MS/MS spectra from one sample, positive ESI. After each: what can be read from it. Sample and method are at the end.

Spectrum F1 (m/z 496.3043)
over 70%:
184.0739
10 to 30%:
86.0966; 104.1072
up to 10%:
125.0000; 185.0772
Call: [M+H]+ of PC 15:0, C23H46NO8P. Confidence 0.94. Elutes at 3.3 min.
Fragment ions: 184.0739 = C5H15NO4P+; 125.0000 = C2H6O4P+; 104.1072 = C5H14NO+; 86.0966 = C5H12N+

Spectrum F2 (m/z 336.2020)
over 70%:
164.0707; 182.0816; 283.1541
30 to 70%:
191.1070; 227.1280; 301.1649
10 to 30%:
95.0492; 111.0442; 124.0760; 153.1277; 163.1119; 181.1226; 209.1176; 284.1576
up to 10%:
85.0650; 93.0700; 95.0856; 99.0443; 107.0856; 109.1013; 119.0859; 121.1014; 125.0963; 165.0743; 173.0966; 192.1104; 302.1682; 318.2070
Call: Composition C15H30NO7+; not identified further. Confidence 1.00. Elutes at 3.1 min.
Fragment ions: 301.1649 = C15H25O6+; 283.1541 = C15H23O5+; 227.1280 = C12H19O4+; 209.1176 = C12H17O3+; 191.1070 = C12H15O2+; 182.0816 = C9H12NO3+; 181.1226 = C11H17O2+; 173.0966 = C12H13O+; 164.0707 = C9H10NO2+; 163.1119 = C11H15O+; 153.1277 = C10H17O+; 125.0963 = C8H13O+; 121.1014 = C9H13+; 119.0859 = C9H11+; 111.0442 = C6H7O2+; 109.1013 = C8H13+; 107.0856 = C8H11+; 99.0443 = C5H7O2+; 95.0856 = C7H11+; 95.0492 = C6H7O+; 93.0700 = C7H9+; 85.0650 = C5H9O+

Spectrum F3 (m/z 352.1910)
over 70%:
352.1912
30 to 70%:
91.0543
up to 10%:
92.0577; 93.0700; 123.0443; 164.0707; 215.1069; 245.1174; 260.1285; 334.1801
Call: Composition C22H26NO3+; not identified further. Likely class: Piperidines. Confidence 1.00. Elutes at 2.9 min.
Fragment ions: 352.1912 = precursor; 334.1801 = C22H24NO2+; 260.1285 = C15H18NO3+; 215.1069 = C14H15O2+; 164.0707 = C9H10NO2+; 93.0700 = C7H9+; 91.0543 = C7H7+

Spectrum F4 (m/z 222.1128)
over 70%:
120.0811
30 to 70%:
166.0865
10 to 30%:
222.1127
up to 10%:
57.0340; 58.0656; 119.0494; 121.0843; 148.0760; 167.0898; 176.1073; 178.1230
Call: [M+H]+ of C12H15NO3; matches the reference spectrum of CCC(=O)NC(Cc1ccccc1)C(=O)O. Elutes at 3.0 min.
Fragment ions: 222.1127 = precursor; 176.1073 = C11H14NO+; 166.0865 = C9H12NO2+ (*NC(Cc1ccccc1)C(=O)O); 120.0811 = C8H10N+ phenylalanine immonium; 58.0656 = C3H8N+; 57.0340 = C3H5O+

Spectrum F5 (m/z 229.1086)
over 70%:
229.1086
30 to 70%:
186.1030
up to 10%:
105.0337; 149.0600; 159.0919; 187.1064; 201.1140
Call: Ion C12H13N4O+, likely [M+H]+ of C12H12N4O; structure open. Confidence 0.72. Elutes at 3.3 min.
Chance of each structure for C12H12N4O [M+H]+: 0.39 CC1(C)CC2(C)OC(=N)C1(C#N)C2(C#N)C#N; 0.61 other
Fragment ions: 229.1086 = precursor; 201.1140 = C11H13N4+; 186.1030 = C11H12N3+

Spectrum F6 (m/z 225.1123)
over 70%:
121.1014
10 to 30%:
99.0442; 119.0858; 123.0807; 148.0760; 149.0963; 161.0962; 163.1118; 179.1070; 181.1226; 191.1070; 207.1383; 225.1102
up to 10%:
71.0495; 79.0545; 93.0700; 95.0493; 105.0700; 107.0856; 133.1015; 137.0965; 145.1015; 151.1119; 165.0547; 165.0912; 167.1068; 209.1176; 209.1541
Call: Composition C12H17O4+; not identified further. Confidence 1.00. Elutes at 2.7 min.
Fragment ions: 225.1102 = precursor; 181.1226 = C11H17O2+; 179.1070 = C11H15O2+; 167.1068 = C10H15O2+; 165.0912 = C10H13O2+; 165.0547 = C9H9O3+; 163.1118 = C11H15O+; 161.0962 = C11H13O+; 149.0963 = C10H13O+; 145.1015 = C11H13+; 137.0965 = C9H13O+; 133.1015 = C10H13+; 123.0807 = C8H11O+; 121.1014 = C9H13+; 119.0858 = C9H11+; 107.0856 = C8H11+; 105.0700 = C8H9+; 99.0442 = C5H7O2+; 95.0493 = C6H7O+; 93.0700 = C7H9+; 79.0545 = C6H7+; 71.0495 = C4H7O+

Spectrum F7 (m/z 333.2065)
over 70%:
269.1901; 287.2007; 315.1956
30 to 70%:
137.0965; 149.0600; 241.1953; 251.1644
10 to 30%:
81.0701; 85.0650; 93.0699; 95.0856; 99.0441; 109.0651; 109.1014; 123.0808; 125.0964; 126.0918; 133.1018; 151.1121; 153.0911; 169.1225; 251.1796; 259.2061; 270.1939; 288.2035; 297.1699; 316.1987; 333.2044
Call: Composition C20H29O4+; not identified further. Confidence 1.00. Elutes at 3.0 min.
Fragment ions: 333.2044 = precursor; 315.1956 = C20H27O3+; 287.2007 = C19H27O2+; 269.1901 = C19H25O+; 259.2061 = C18H27O+; 251.1796 = C19H23+; 251.1644 = C15H23O3+; 241.1953 = C18H25+; 169.1225 = C10H17O2+; 153.0911 = C9H13O2+; 151.1121 = C10H15O+; 149.0600 = C9H9O2+; 137.0965 = C9H13O+; 133.1018 = C10H13+; 125.0964 = C8H13O+; 123.0808 = C8H11O+; 109.1014 = C8H13+; 109.0651 = C7H9O+; 99.0441 = C5H7O2+; 95.0856 = C7H11+; 93.0699 = C7H9+; 85.0650 = C5H9O+; 81.0701 = C6H9+

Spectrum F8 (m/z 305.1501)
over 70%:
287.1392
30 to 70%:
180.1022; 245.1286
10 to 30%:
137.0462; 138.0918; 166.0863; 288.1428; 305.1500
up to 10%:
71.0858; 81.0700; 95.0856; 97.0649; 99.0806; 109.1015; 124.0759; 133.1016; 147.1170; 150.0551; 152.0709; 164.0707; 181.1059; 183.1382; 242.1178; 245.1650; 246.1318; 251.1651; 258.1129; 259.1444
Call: Ion C16H21N2O4+, likely [M+H]+ of C16H20N2O4; structure open. Confidence 0.95. Elutes at 3.1 min.
Chance of each structure for C16H20N2O4 [M+H]+: 0.08 CCC1=C(C=C2NC(=O)C(CCC(=O)O)=C2C)NC(=O)C1C; 0.08 CCC1C(=O)NC(C=C2NC(=O)C(CCC(=O)O)=C2C)=C1C; 0.84 other
Fragment ions: 305.1500 = precursor; 287.1392 = C16H19N2O3+; 259.1444 = C15H19N2O2+; 258.1129 = C15H16NO3+; 245.1286 = C14H17N2O2+; 242.1178 = C15H16NO2+; 180.1022 = C10H14NO2+; 166.0863 = C9H12NO2+; 164.0707 = C9H10NO2+; 152.0709 = C8H10NO2+; 150.0551 = C8H8NO2+; 147.1170 = C11H15+; 138.0918 = C8H12NO+; 133.1016 = C10H13+; 124.0759 = C7H10NO+; 109.1015 = C8H13+; 99.0806 = C6H11O+; 97.0649 = C6H9O+; 95.0856 = C7H11+; 81.0700 = C6H9+; 71.0858 = C5H11+

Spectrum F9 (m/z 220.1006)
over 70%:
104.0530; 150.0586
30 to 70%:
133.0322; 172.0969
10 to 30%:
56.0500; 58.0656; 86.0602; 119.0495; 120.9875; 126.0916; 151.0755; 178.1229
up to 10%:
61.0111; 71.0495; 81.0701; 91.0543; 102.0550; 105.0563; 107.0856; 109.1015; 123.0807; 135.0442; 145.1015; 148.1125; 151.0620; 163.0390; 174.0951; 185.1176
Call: Ion C9H18NO3S+, likely [M+H]+ of C9H17NO3S; structure open. Likely class: Carboxylic acids and derivatives. Confidence 0.99. Elutes at 2.7 min.
Chance of each structure for C9H17NO3S [M+H]+: 0.10 Met-C4:0, CCCC(=O)NC(CCSC)C(=O)O; 0.90 other
Fragment ions: 174.0951 = C8H16NOS+; 172.0969 = C8H14NO3+; 151.0755 = C9H11O2+; 150.0586 = C5H12NO2S+; 133.0322 = C5H9O2S+; 126.0916 = C7H12NO+; 123.0807 = C8H11O+; 119.0495 = C8H7O+; 109.1015 = C8H13+; 107.0856 = C8H11+; 104.0530 = C4H10NS+; 102.0550 = C4H8NO2+; 91.0543 = C7H7+; 86.0602 = C4H8NO+; 81.0701 = C6H9+; 71.0495 = C4H7O+; 61.0111 = C2H5S+; 58.0656 = C3H8N+; 56.0500 = C3H6N+

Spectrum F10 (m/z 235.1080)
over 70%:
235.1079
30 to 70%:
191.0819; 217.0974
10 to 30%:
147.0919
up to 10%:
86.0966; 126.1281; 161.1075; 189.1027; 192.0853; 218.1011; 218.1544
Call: Composition C12H15N2O3+; not identified further. Confidence 1.00. Elutes at 2.8 min.
Fragment ions: 235.1079 = precursor; 217.0974 = C12H13N2O2+; 191.0819 = C10H11N2O2+; 189.1027 = C11H13N2O+; 147.0919 = C9H11N2+

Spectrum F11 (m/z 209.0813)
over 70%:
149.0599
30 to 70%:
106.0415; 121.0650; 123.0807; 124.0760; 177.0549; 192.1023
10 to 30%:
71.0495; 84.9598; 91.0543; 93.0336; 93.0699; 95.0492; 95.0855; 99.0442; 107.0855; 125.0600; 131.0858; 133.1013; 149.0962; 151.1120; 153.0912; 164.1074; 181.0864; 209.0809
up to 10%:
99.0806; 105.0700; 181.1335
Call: Composition C11H13O4+; not identified further. Confidence 1.00. Elutes at 2.8 min.
Fragment ions: 209.0809 = precursor; 181.0864 = C10H13O3+; 177.0549 = C10H9O3+; 153.0912 = C9H13O2+; 149.0599 = C9H9O2+; 131.0858 = C10H11+; 125.0600 = C7H9O2+; 123.0807 = C8H11O+; 121.0650 = C8H9O+; 107.0855 = C8H11+; 106.0415 = C7H6O+•; 105.0700 = C8H9+; 99.0442 = C5H7O2+; 95.0855 = C7H11+; 95.0492 = C6H7O+; 93.0699 = C7H9+; 93.0336 = C6H5O+; 91.0543 = C7H7+; 71.0495 = C4H7O+

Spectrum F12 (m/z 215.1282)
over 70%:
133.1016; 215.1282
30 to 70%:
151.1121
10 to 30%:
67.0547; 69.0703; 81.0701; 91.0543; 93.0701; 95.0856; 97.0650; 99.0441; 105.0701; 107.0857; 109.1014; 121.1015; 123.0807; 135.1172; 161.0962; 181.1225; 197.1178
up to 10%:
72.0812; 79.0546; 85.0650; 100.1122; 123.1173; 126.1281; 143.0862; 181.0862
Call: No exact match. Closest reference: Dodecanedioic acid, O=C(O)CCCCCCCCCCC(=O)O ([M+H]+ 231.1591), shifted by -16.0313 (-CH4). So [M+H]+ of C11H18O4. The scaffold is a hypothesis. Elutes at 3.3 min.
Fragment ions: 215.1282 = precursor; 197.1178 = C11H17O3+; 161.0962 = C11H13O+; 151.1121 = C10H15O+; 143.0862 = C11H11+; 135.1172 = C10H15+; 133.1016 = C10H13+; 123.1173 = C9H15+; 121.1015 = C9H13+; 109.1014 = C8H13+; 107.0857 = C8H11+; 105.0701 = C8H9+; 99.0441 = C5H7O2+; 97.0650 = C6H9O+; 95.0856 = C7H11+; 93.0701 = C7H9+; 91.0543 = C7H7+; 85.0650 = C5H9O+; 81.0701 = C6H9+; 79.0546 = C6H7+; 69.0703 = C5H9+; 67.0547 = C5H7+

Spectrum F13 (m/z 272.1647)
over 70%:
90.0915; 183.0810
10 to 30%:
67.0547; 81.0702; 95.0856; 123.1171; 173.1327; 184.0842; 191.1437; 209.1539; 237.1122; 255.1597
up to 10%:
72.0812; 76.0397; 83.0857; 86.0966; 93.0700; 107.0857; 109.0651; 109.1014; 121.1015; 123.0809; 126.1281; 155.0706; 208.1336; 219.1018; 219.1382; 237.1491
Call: Ion C17H22NO2+, likely [M+H]+ of C17H21NO2; structure open. Confidence 0.95. Elutes at 3.0 min.
Chance of each structure for C17H21NO2 [M+H]+: 0.13 CN(C)CCOC(c1ccccc1)c1ccccc1O (in silico); 0.87 other
Fragment ions: 219.1382 = C14H19O2+; 208.1336 = C12H18NO2+; 191.1437 = C13H19O+; 183.0810 = C13H11O+; 173.1327 = C13H17+; 126.1281 = C8H16N+; 123.1171 = C9H15+; 123.0809 = C8H11O+; 121.1015 = C9H13+; 109.1014 = C8H13+; 109.0651 = C7H9O+; 107.0857 = C8H11+; 95.0856 = C7H11+; 93.0700 = C7H9+; 90.0915 = C4H12NO+; 86.0966 = C5H12N+; 83.0857 = C6H11+; 81.0702 = C6H9+; 76.0397 = C2H6NO2+; 72.0812 = C4H10N+; 67.0547 = C5H7+

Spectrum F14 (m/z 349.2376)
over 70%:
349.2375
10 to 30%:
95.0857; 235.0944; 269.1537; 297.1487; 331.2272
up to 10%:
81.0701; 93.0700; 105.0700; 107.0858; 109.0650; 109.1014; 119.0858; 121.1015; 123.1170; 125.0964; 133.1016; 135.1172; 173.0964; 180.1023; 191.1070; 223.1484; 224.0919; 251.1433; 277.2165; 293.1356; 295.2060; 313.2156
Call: Composition C21H33O4+; not identified further. Confidence 0.99. Elutes at 3.3 min.
Chance of each structure for C21H32O4 [M+H]+: 0.08 CC(O)C1CCC2C3=CC(=O)C4CC(O)C(O)CC4(C)C3CCC21C; 0.04 Protomycinolide IV, CCC1OC(=O)C=CC(C)C(O)C(C)CC(C)C(=O)C=CC=CC1C; 0.04 Alfadolone, CC12CC(=O)C3C(CCC4CC(O)CCC43C)C1CCC2C(=O)CO; 0.84 other
Fragment ions: 349.2375 = precursor; 331.2272 = C21H31O3+; 295.2060 = C21H27O+; 277.2165 = C18H29O2+; 269.1537 = C18H21O2+; 251.1433 = C18H19O+; 191.1070 = C12H15O2+; 173.0964 = C12H13O+; 135.1172 = C10H15+; 133.1016 = C10H13+; 125.0964 = C8H13O+; 123.1170 = C9H15+; 121.1015 = C9H13+; 119.0858 = C9H11+; 109.1014 = C8H13+; 109.0650 = C7H9O+; 107.0858 = C8H11+; 105.0700 = C8H9+; 95.0857 = C7H11+; 93.0700 = C7H9+; 81.0701 = C6H9+

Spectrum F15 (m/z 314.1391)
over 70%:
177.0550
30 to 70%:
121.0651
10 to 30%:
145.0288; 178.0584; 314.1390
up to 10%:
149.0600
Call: Neutral formula C18H19NO4 ([M+H]+); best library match feruloyltyramine, SMILES COc1cc(C=CC(=O)NCCc2ccc(O)cc2)ccc1O. Class: Phenols. Elutes at 3.4 min.
Fragment ions: 314.1390 = precursor; 177.0550 = C10H9O3+ feruloyl acylium; 145.0288 = C9H5O2+; 121.0651 = C8H9O+ (*CCc1ccc(O)cc1)

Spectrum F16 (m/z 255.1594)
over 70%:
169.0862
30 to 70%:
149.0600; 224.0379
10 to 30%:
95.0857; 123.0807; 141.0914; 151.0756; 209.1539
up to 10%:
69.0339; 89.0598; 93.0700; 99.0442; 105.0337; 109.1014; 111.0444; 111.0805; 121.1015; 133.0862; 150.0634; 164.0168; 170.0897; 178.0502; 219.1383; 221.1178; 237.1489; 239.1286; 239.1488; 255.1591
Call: Ion C14H23O4+, likely [M+H]+ of C14H22O4; structure open. Confidence 0.91. Elutes at 3.3 min.
Fragment ions: 255.1591 = precursor; 239.1286 = C13H19O4+; 237.1489 = C14H21O3+; 221.1178 = C13H17O3+; 219.1383 = C14H19O2+; 209.1539 = C13H21O2+; 169.0862 = C9H13O3+; 151.0756 = C9H11O2+; 141.0914 = C8H13O2+; 123.0807 = C8H11O+; 121.1015 = C9H13+; 111.0805 = C7H11O+; 111.0444 = C6H7O2+; 105.0337 = C7H5O+; 99.0442 = C5H7O2+; 95.0857 = C7H11+; 69.0339 = C4H5O+

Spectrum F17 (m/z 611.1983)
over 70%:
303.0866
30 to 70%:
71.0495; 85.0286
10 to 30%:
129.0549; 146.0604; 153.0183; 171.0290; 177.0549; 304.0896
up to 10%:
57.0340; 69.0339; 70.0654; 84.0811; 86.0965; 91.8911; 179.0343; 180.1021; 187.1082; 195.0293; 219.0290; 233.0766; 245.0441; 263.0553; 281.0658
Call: Neohesperidin, COc1ccc(C2CC(=O)c3c(O)cc(OC4OC(CO)C(O)C(O)C4OC4OC(C)C(O)C(O)C4O)cc3O2)cc1O or a close isomer (C28H34O15, [M+H]+). Likely class: Flavonoids. Confidence 0.96. Elutes at 3.1 min.
Chance of each structure for C28H34O15 [M+H]+: 0.30 Hesperidin, COc1ccc(C2CC(=O)c3c(O)cc(OC4OC(COC5OC(C)C(O)C(O)C5O)C(O)C(O)C4O)cc3O2)cc1O; 0.18 Neohesperidin, COc1ccc(C2CC(=O)c3c(O)cc(OC4OC(CO)C(O)C(O)C4OC4OC(C)C(O)C(O)C4O)cc3O2)cc1O; 0.04 Clematin, COc1cc(C2CC(=O)c3c(O)cc(OC4OC(COC5OC(C)C(O)C(O)C5O)C(O)C(O)C4O)cc3O2)ccc1O; 0.48 other
Fragment ions: 303.0866 = C16H15O6+; 263.0553 = C13H11O6+; 219.0290 = C11H7O5+; 195.0293 = C9H7O5+; 179.0343 = C9H7O4+; 177.0549 = C10H9O3+; 171.0290 = C7H7O5+; 153.0183 = C7H5O4+; 129.0549 = C6H9O3+; 85.0286 = C4H5O2+; 71.0495 = C4H7O+

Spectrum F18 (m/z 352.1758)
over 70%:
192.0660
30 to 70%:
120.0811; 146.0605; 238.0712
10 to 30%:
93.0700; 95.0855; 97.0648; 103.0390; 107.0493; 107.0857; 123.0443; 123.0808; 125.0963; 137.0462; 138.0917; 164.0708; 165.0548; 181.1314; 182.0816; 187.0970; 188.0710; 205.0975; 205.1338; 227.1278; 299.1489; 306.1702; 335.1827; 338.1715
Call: Ion C18H26NO6+, likely [M+H]+ of C18H25NO6; structure open. Confidence 0.92. Elutes at 2.9 min.
Fragment ions: 306.1702 = C17H24NO4+; 299.1489 = C15H23O6+; 238.0712 = C11H12NO5+; 227.1278 = C12H19O4+; 192.0660 = C10H10NO3+; 188.0710 = C11H10NO2+; 187.0970 = C9H15O4+; 182.0816 = C9H12NO3+; 165.0548 = C9H9O3+; 164.0708 = C9H10NO2+; 146.0605 = C9H8NO+; 138.0917 = C8H12NO+; 125.0963 = C8H13O+; 123.0808 = C8H11O+; 123.0443 = C7H7O2+; 120.0811 = C8H10N+; 107.0857 = C8H11+; 107.0493 = C7H7O+; 103.0390 = C4H7O3+; 97.0648 = C6H9O+; 95.0855 = C7H11+; 93.0700 = C7H9+

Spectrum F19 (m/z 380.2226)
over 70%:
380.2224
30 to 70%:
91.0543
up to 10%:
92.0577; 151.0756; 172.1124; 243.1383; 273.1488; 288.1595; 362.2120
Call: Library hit: donepezil; C24H29NO3; [M+H]+; COc1cc2c(cc1OC)C(=O)C(CC1CCN(Cc3ccccc3)CC1)C2. Compound class: Organoheterocyclic compounds > Piperidines. Elutes at 3.4 min.
Fragment ions: 380.2224 = precursor; 362.2120 = C24H28NO2+; 288.1595 = C17H22NO3+ (*N1CCC(CC2Cc3cc(OC)c(OC)cc3C2=O)CC1); 273.1488 = C17H21O3+; 243.1383 = C16H19O2+; 172.1124 = C12H14N+; 151.0756 = C9H11O2+; 91.0543 = C7H7+ benzyl/tropylium

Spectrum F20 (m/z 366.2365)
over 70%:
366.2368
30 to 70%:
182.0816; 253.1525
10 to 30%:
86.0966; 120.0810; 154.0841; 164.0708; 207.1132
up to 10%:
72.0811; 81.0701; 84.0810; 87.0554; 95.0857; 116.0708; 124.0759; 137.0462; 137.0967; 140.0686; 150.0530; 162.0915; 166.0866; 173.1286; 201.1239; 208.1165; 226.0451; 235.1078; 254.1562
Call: Ion C17H33N3NaO4+, likely [M+Na]+ of C17H33N3O4; structure open. Likely class: Polypeptides. Confidence 0.93. Elutes at 2.7 min.
Fragment ions: 366.2368 = precursor; 253.1525 = C11H22N2NaO3+; 182.0816 = C9H12NO3+; 166.0866 = C9H12NO2+; 164.0708 = C9H10NO2+; 154.0841 = C6H13NNaO2+; 150.0530 = C6H9NNaO2+; 140.0686 = C5H11NNaO2+; 137.0967 = C9H13O+; 124.0759 = C7H10NO+; 120.0810 = C8H10N+; 87.0554 = C3H7N2O+; 86.0966 = C5H12N+; 72.0811 = C4H10N+

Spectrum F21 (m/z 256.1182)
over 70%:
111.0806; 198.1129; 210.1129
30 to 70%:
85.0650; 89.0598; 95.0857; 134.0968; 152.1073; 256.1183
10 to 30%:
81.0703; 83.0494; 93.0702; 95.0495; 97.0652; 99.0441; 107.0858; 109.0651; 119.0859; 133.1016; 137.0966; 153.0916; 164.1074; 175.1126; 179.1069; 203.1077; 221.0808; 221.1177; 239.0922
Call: Ion C12H18NO5+, likely [M+H]+ of C12H17NO5; structure open. Likely class: Carboxylic acids and derivatives. Confidence 0.82. Elutes at 2.7 min.
Fragment ions: 256.1183 = precursor; 239.0922 = C12H15O5+; 221.0808 = C12H13O4+; 210.1129 = C11H16NO3+; 198.1129 = C10H16NO3+; 179.1069 = C11H15O2+; 164.1074 = C10H14NO+; 153.0916 = C9H13O2+; 152.1073 = C9H14NO+; 137.0966 = C9H13O+; 134.0968 = C9H12N+; 133.1016 = C10H13+; 119.0859 = C9H11+; 111.0806 = C7H11O+; 109.0651 = C7H9O+; 107.0858 = C8H11+; 99.0441 = C5H7O2+; 97.0652 = C6H9O+; 95.0857 = C7H11+; 95.0495 = C6H7O+; 93.0702 = C7H9+; 89.0598 = C4H9O2+; 85.0650 = C5H9O+; 83.0494 = C5H7O+; 81.0703 = C6H9+

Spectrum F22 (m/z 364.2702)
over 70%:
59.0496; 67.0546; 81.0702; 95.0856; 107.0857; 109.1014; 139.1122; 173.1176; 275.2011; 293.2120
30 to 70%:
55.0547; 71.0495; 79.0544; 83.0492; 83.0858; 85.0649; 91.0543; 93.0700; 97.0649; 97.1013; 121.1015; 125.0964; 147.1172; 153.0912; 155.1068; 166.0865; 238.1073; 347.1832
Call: Composition C18H38NO6+; not identified further. Confidence 0.99. Elutes at 3.4 min.
Fragment ions: 293.2120 = C18H29O3+; 275.2011 = C18H27O2+; 173.1176 = C9H17O3+; 166.0865 = C9H12NO2+; 155.1068 = C9H15O2+; 153.0912 = C9H13O2+; 147.1172 = C11H15+; 139.1122 = C9H15O+; 125.0964 = C8H13O+; 121.1015 = C9H13+; 109.1014 = C8H13+; 107.0857 = C8H11+; 97.1013 = C7H13+; 97.0649 = C6H9O+; 95.0856 = C7H11+; 93.0700 = C7H9+; 91.0543 = C7H7+; 85.0649 = C5H9O+; 83.0858 = C6H11+; 83.0492 = C5H7O+; 81.0702 = C6H9+; 79.0544 = C6H7+; 71.0495 = C4H7O+; 67.0546 = C5H7+; 59.0496 = C3H7O+; 55.0547 = C4H7+

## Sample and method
Species: Homo sapiens
Acquired on: Q Exactive
Study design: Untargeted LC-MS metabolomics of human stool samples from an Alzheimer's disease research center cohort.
Material: stool
Project: U19 Stanford ADRC Samples
